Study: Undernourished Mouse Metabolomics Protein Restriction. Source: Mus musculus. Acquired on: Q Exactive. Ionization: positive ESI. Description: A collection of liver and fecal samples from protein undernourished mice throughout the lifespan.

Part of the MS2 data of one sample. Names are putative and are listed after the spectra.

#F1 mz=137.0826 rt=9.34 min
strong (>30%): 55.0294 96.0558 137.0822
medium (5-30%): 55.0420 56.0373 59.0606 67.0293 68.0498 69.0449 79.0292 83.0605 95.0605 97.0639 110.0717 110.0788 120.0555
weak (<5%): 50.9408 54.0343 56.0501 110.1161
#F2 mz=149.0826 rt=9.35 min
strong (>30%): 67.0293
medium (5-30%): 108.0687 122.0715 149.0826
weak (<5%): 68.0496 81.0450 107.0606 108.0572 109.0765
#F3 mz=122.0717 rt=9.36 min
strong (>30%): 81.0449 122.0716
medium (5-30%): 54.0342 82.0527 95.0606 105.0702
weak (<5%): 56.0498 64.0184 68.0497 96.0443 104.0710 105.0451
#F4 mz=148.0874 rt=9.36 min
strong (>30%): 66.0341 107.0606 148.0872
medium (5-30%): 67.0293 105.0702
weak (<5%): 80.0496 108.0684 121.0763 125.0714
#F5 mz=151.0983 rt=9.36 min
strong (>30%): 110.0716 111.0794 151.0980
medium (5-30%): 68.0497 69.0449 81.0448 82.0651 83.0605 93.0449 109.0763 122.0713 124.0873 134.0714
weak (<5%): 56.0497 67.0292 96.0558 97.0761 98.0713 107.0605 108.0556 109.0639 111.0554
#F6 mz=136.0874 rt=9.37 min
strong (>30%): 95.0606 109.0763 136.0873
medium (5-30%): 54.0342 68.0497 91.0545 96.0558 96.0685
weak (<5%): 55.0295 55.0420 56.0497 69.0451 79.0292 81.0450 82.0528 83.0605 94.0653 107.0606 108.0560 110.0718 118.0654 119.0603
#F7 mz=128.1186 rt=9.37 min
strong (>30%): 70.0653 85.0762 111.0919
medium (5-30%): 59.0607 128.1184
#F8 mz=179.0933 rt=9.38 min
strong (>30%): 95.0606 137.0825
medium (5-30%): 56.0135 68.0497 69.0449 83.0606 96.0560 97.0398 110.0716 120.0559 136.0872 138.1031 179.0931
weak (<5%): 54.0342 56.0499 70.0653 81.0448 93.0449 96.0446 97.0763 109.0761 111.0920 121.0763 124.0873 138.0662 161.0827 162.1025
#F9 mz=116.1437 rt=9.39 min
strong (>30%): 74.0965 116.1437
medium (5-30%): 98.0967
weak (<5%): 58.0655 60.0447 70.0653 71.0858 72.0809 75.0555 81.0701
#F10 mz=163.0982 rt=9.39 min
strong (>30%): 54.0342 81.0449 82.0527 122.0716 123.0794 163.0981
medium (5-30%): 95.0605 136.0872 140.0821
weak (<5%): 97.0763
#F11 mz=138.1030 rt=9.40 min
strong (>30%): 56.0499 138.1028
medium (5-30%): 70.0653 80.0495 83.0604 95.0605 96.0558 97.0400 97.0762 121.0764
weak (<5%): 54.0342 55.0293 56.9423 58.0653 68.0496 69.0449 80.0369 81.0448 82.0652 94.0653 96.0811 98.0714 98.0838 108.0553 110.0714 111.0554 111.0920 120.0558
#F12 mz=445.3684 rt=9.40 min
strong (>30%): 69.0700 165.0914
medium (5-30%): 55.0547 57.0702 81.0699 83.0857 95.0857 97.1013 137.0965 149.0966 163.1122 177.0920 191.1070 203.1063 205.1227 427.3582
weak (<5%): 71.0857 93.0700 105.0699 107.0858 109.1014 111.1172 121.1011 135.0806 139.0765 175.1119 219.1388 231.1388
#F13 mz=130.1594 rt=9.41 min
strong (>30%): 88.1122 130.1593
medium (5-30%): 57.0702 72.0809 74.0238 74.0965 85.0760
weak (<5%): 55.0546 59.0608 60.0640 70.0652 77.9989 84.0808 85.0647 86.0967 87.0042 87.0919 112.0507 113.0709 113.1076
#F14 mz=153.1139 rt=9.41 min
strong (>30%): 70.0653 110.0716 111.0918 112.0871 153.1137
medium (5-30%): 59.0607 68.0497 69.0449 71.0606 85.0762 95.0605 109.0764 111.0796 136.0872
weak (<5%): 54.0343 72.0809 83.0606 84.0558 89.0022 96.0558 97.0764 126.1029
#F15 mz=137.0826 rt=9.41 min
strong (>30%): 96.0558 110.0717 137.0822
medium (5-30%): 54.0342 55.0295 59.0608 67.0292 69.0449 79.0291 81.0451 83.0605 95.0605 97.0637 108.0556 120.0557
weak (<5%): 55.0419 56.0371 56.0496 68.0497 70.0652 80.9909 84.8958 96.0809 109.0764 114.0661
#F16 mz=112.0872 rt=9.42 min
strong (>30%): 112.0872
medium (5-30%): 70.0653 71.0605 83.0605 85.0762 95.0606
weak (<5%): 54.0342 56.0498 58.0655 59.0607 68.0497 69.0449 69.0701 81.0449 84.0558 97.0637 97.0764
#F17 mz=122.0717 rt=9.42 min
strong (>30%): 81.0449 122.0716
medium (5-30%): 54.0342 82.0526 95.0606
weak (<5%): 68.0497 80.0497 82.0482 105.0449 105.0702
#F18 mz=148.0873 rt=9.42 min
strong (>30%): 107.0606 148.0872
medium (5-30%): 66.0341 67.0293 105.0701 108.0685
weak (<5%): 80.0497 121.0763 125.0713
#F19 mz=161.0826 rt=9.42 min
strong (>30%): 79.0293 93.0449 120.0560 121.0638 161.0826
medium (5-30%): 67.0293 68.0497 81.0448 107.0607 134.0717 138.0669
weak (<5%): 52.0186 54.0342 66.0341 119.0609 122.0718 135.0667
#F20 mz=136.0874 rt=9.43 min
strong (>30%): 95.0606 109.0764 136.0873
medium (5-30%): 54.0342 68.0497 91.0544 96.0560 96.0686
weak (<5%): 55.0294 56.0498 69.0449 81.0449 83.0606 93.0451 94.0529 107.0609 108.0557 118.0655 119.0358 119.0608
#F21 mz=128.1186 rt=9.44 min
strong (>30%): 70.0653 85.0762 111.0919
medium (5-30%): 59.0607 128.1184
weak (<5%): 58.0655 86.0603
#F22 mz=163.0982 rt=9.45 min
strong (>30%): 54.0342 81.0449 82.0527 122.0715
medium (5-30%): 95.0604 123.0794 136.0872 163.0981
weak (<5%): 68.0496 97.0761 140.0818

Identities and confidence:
F1 (137.0826): Composition C6H9N4+; not identified further.
Annotated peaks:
  137.0822 C6H9N4+ precursor
  120.0555 C6H6N3+ (loss of NH3)
  110.0717 C5H8N3+ (loss of HCN)
  96.0558 C4H6N3+ (loss of C2H3N)
  95.0605 C5H7N2+ (loss of CH2N2)
  83.0605 C4H7N2+ (loss of C2H2N2)
  79.0292 C4H3N2+ (loss of C2H6N2)
  69.0449 C3H5N2+ (loss of C3H4N2)
  68.0498 C4H6N+ (loss of C2H3N3)
  67.0293 C3H3N2+ (loss of C3H6N2)
  59.0606 C2H7N2+ (loss of C4H2N2)
  55.0294 C2H3N2+ (loss of C4H6N2)
F2 (149.0826): Composition C7H9N4+; not identified further.
Chance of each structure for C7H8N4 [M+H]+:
  (2,6-dimethylpyrimidin-4-yl)cyanamide, Cc1cc(NC#N)nc(C)n1, p=0.44
  (4,6-Dimethylpyrimidin-2-yl)cyanamide, Cc1cc(C)nc(NC#N)n1, p=0.12
  5,7-dimethyl-[1,2,4]triazolo[1,5-a]pyrimidine, Cc1cc(C)n2ncnc2n1, p=0.09
  other, p=0.35
Annotated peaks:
  149.0826 C7H9N4+ precursor
  122.0715 C6H8N3+ (loss of HCN)
  108.0687 C6H8N2+•
  67.0293 C3H3N2+ (loss of C4H6N2)
F3 (122.0717): Composition C6H8N3+; not identified further. (p = 1.00).
Annotated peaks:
  122.0716 C6H8N3+ precursor
  105.0451 C6H5N2+ (loss of NH3)
  95.0606 C5H7N2+ (loss of HCN)
  81.0449 C4H5N2+ (loss of C2H3N)
  68.0497 C4H6N+ (loss of C2H2N2)
  54.0342 C3H4N+ (loss of C3H4N2)
F4 (148.0874): Composition C8H10N3+; not identified further.
Annotated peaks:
  148.0872 C8H10N3+ precursor
  107.0606 C6H7N2+ (loss of C2H3N)
  80.0496 C5H6N+ (loss of C3H4N2)
  67.0293 C3H3N2+ (loss of C5H7N)
  66.0341 C4H4N+ (loss of C4H6N2)
F5 (151.0983): Composition C7H11N4+; not identified further. (p = 0.99).
Annotated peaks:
  151.0980 C7H11N4+ precursor
  134.0714 C7H8N3+ (loss of NH3)
  124.0873 C6H10N3+ (loss of HCN)
  122.0713 C6H8N3+ (loss of CH3N)
  110.0716 C5H8N3+ (loss of C2H3N)
  109.0763 C6H9N2+ (loss of CH2N2)
  93.0449 C5H5N2+ (loss of C2H6N2)
  83.0605 C4H7N2+ (loss of C3H4N2)
  82.0651 C5H8N+ (loss of C2H3N3)
  81.0448 C4H5N2+ (loss of C3H6N2)
  69.0449 C3H5N2+ (loss of C4H6N2)
  68.0497 C4H6N+ (loss of C3H5N3)
F6 (136.0874): Composition C7H10N3+; not identified further. (p = 1.00).
Annotated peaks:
  136.0873 C7H10N3+ precursor
  119.0603 C7H7N2+ (loss of NH3)
  109.0763 C6H9N2+ (loss of HCN)
  108.0560 C5H6N3+ (loss of C2H4)
  96.0558 C4H6N3+ (loss of C3H4)
  95.0606 C5H7N2+ (loss of C2H3N)
  94.0653 C6H8N+ (loss of CH2N2)
  81.0450 C4H5N2+ (loss of C3H5N)
  69.0451 C3H5N2+ (loss of C4H5N)
  68.0497 C4H6N+ (loss of C3H4N2)
  54.0342 C3H4N+ (loss of C4H6N2)
F7 (128.1186): Composition C6H14N3+; not identified further.
Chance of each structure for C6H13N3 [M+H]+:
  2-(2-methyl-4,5-dihydroimidazol-1-yl)ethanamine, CC1=NCCN1CCN, p=0.10
  other, p=0.90
Annotated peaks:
  128.1184 C6H14N3+ precursor
  111.0919 C6H11N2+ (loss of NH3)
  85.0762 C4H9N2+ (loss of C2H5N)
  70.0653 C4H8N+ (loss of C2H6N2)
  59.0607 C2H7N2+ (loss of C4H7N)
F8 (179.0933): Composition C8H11N4O+; not identified further.
Annotated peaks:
  179.0931 C8H11N4O+ precursor
  137.0825 C6H9N4+ (loss of C2H2O)
  136.0872 C7H10N3+ (loss of HNCO)
  124.0873 C6H10N3+ (loss of C2HNO)
  121.0763 C7H9N2+ (loss of CH2N2O)
  120.0559 C6H6N3+ (loss of C2H5NO)
  110.0716 C5H8N3+ (loss of C3H3NO)
  97.0763 C5H9N2+ (loss of C3H2N2O)
  97.0398 C4H5N2O+ (loss of C4H6N2)
  96.0560 C4H6N3+ (loss of C4H5NO)
  95.0606 C5H7N2+ (loss of C3H4N2O)
  83.0606 C4H7N2+ (loss of C4H4N2O)
  70.0653 C4H8N+
  69.0449 C3H5N2+
  68.0497 C4H6N+
  56.0499 C3H6N+
  56.0135 C2H2NO+
F9 (116.1437): Likely formula C7H17N ([M+H]+, ion C7H18N+). Class: Organonitrogen compounds.
Chance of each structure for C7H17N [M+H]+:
  N,N-diethylpropan-2-amine, CCN(CC)C(C)C, p=0.10
  CCCN(CC)CC, p=0.06
  other, p=0.84
Annotated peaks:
  116.1437 C7H18N+ precursor
  74.0965 C4H12N+ (loss of C3H6)
  72.0809 C4H10N+ (loss of C3H8)
F10 (163.0982): Composition C8H11N4+; not identified further. (p = 1.00).
Annotated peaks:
  163.0981 C8H11N4+ precursor
  136.0872 C7H10N3+ (loss of HCN)
  123.0794 C6H9N3+•
  122.0716 C6H8N3+ (loss of C2H3N)
  95.0605 C5H7N2+ (loss of C3H4N2)
  81.0449 C4H5N2+ (loss of C4H6N2)
  54.0342 C3H4N+
F11 (138.1030): Composition C7H12N3+; not identified further.
Annotated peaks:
  138.1028 C7H12N3+ precursor
  121.0764 C7H9N2+ (loss of NH3)
  111.0920 C6H11N2+ (loss of HCN)
  98.0714 C4H8N3+ (loss of C3H4)
  97.0762 C5H9N2+ (loss of C2H3N)
  96.0811 C6H10N+ (loss of CH2N2)
  96.0558 C4H6N3+ (loss of C3H6)
  95.0605 C5H7N2+ (loss of C2H5N)
  94.0653 C6H8N+ (loss of CH4N2)
  83.0604 C4H7N2+ (loss of C3H5N)
  82.0652 C5H8N+ (loss of C2H4N2)
  81.0448 C4H5N2+ (loss of C3H7N)
  80.0495 C5H6N+ (loss of C2H6N2)
  70.0653 C4H8N+ (loss of C3H4N2)
  69.0449 C3H5N2+ (loss of C4H7N)
  68.0496 C4H6N+ (loss of C3H6N2)
  58.0653 C3H8N+ (loss of C4H4N2)
  56.0499 C3H6N+ (loss of C4H6N2)
  54.0342 C3H4N+ (loss of C4H8N2)
F12 (445.3684): Composition C29H49O3+; not identified further. Class: Prenol lipids. (p = 1.00).
Annotated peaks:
  427.3582 C29H47O2+ (loss of H2O)
  205.1227 C13H17O2+
  203.1063 C13H15O2+
  191.1070 C12H15O2+
  165.0914 C10H13O2+
  163.1122 C11H15O+
  149.0966 C10H13O+
  137.0965 C9H13O+
  109.1014 C8H13+
  97.1013 C7H13+
  95.0857 C7H11+
  83.0857 C6H11+
  81.0699 C6H9+
  69.0700 C5H9+
  57.0702 C4H9+
  55.0547 C4H7+
F13 (130.1594): Composition C8H20N+; not identified further. Class: Organonitrogen compounds. (p = 1.00).
Annotated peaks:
  130.1593 C8H20N+ precursor
  88.1122 C5H14N+ (loss of C3H6)
  86.0967 C5H12N+ (loss of C3H8)
  74.0965 C4H12N+ (loss of C4H8)
  72.0809 C4H10N+ (loss of C4H10)
  57.0702 C4H9+ (loss of C4H11N)
  55.0546 C4H7+ (loss of C4H13N)
F14 (153.1139): Composition C7H13N4+; not identified further. (p = 1.00).
Annotated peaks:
  153.1137 C7H13N4+ precursor
  136.0872 C7H10N3+ (loss of NH3)
  126.1029 C6H12N3+ (loss of HCN)
  112.0871 C5H10N3+ (loss of C2H3N)
  111.0918 C6H11N2+ (loss of CH2N2)
  110.0716 C5H8N3+ (loss of C2H5N)
  109.0764 C6H9N2+ (loss of CH4N2)
  95.0605 C5H7N2+ (loss of C2H6N2)
  85.0762 C4H9N2+ (loss of C3H4N2)
  71.0606 C3H7N2+ (loss of C4H6N2)
  70.0653 C4H8N+ (loss of C3H5N3)
  69.0449 C3H5N2+ (loss of C4H8N2)
  68.0497 C4H6N+ (loss of C3H7N3)
  59.0607 C2H7N2+ (loss of C5H6N2)
F15 (137.0826): Composition C6H9N4+; not identified further. (p = 1.00).
Annotated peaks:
  137.0822 C6H9N4+ precursor
  120.0557 C6H6N3+ (loss of NH3)
  110.0717 C5H8N3+ (loss of HCN)
  108.0556 C5H6N3+ (loss of CH3N)
  96.0558 C4H6N3+ (loss of C2H3N)
  95.0605 C5H7N2+ (loss of CH2N2)
  83.0605 C4H7N2+ (loss of C2H2N2)
  81.0451 C4H5N2+ (loss of C2H4N2)
  79.0291 C4H3N2+ (loss of C2H6N2)
  69.0449 C3H5N2+ (loss of C3H4N2)
  68.0497 C4H6N+ (loss of C2H3N3)
  67.0292 C3H3N2+ (loss of C3H6N2)
  59.0608 C2H7N2+ (loss of C4H2N2)
  55.0295 C2H3N2+ (loss of C4H6N2)
  54.0342 C3H4N+ (loss of C3H5N3)
F16 (112.0872): Composition C5H10N3+; not identified further. (p = 1.00).
Annotated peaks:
  112.0872 C5H10N3+ precursor
  95.0606 C5H7N2+ (loss of NH3)
  85.0762 C4H9N2+ (loss of HCN)
  84.0558 C3H6N3+ (loss of C2H4)
  83.0605 C4H7N2+ (loss of CH3N)
  81.0449 C4H5N2+ (loss of CH5N)
  71.0605 C3H7N2+ (loss of C2H3N)
  70.0653 C4H8N+ (loss of CH2N2)
  69.0449 C3H5N2+ (loss of C2H5N)
  68.0497 C4H6N+ (loss of CH4N2)
  59.0607 C2H7N2+ (loss of C3H3N)
  58.0655 C3H8N+ (loss of C2H2N2)
  56.0498 C3H6N+ (loss of C2H4N2)
  54.0342 C3H4N+ (loss of C2H6N2)
F17 (122.0717): Composition C6H8N3+; not identified further. (p = 1.00).
Annotated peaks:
  122.0716 C6H8N3+ precursor
  105.0449 C6H5N2+ (loss of NH3)
  95.0606 C5H7N2+ (loss of HCN)
  81.0449 C4H5N2+ (loss of C2H3N)
  68.0497 C4H6N+ (loss of C2H2N2)
  54.0342 C3H4N+ (loss of C3H4N2)
F18 (148.0873): Composition C8H10N3+; not identified further.
Annotated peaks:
  148.0872 C8H10N3+ precursor
  107.0606 C6H7N2+ (loss of C2H3N)
  80.0497 C5H6N+ (loss of C3H4N2)
  67.0293 C3H3N2+ (loss of C5H7N)
  66.0341 C4H4N+ (loss of C4H6N2)
F19 (161.0826): Composition C8H9N4+; not identified further. (p = 1.00).
Annotated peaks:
  161.0826 C8H9N4+ precursor
  134.0717 C7H8N3+ (loss of HCN)
  122.0718 C6H8N3+ (loss of C2HN)
  121.0638 C6H7N3+•
  120.0560 C6H6N3+ (loss of C2H3N)
  119.0609 C7H7N2+ (loss of CH2N2)
  107.0607 C6H7N2+ (loss of C2H2N2)
  93.0449 C5H5N2+ (loss of C3H4N2)
  81.0448 C4H5N2+ (loss of C4H4N2)
  79.0293 C4H3N2+ (loss of C4H6N2)
  68.0497 C4H6N+ (loss of C4H3N3)
  67.0293 C3H3N2+ (loss of C5H6N2)
  66.0341 C4H4N+ (loss of C4H5N3)
F20 (136.0874): Composition C7H10N3+; not identified further.
Annotated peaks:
  136.0873 C7H10N3+ precursor
  119.0608 C7H7N2+ (loss of NH3)
  109.0764 C6H9N2+ (loss of HCN)
  107.0609 C6H7N2+ (loss of CH3N)
  96.0560 C4H6N3+ (loss of C3H4)
  95.0606 C5H7N2+ (loss of C2H3N)
  83.0606 C4H7N2+ (loss of C3H3N)
  81.0449 C4H5N2+ (loss of C3H5N)
  68.0497 C4H6N+ (loss of C3H4N2)
  55.0294 C2H3N2+ (loss of C5H7N)
  54.0342 C3H4N+ (loss of C4H6N2)
F21 (128.1186): Likely formula C6H13N3 ([M+H]+, ion C6H14N3+). (p = 0.91).
Chance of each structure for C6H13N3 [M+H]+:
  2-(2-methyl-4,5-dihydroimidazol-1-yl)ethanamine, CC1=NCCN1CCN, p=0.23
  (2-methyl-1,4,5,6-tetrahydropyrimidin-6-yl)methanamine, CC1=NCCC(CN)N1, p=0.06
  2,6-dimethyl-1,4,5,6-tetrahydropyrimidin-4-amine, CC1=NC(N)CC(C)N1, p=0.04
  other, p=0.67
Annotated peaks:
  128.1184 C6H14N3+ precursor
  111.0919 C6H11N2+ (loss of NH3)
  85.0762 C4H9N2+ (loss of C2H5N)
  70.0653 C4H8N+ (loss of C2H6N2)
  59.0607 C2H7N2+ (loss of C4H7N)
F22 (163.0982): Composition C8H11N4+; not identified further. (p = 1.00).
Annotated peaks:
  163.0981 C8H11N4+ precursor
  136.0872 C7H10N3+ (loss of HCN)
  123.0794 C6H9N3+•
  122.0715 C6H8N3+ (loss of C2H3N)
  97.0761 C5H9N2+ (loss of C3H2N2)
  95.0604 C5H7N2+ (loss of C3H4N2)
  81.0449 C4H5N2+ (loss of C4H6N2)
  54.0342 C3H4N+
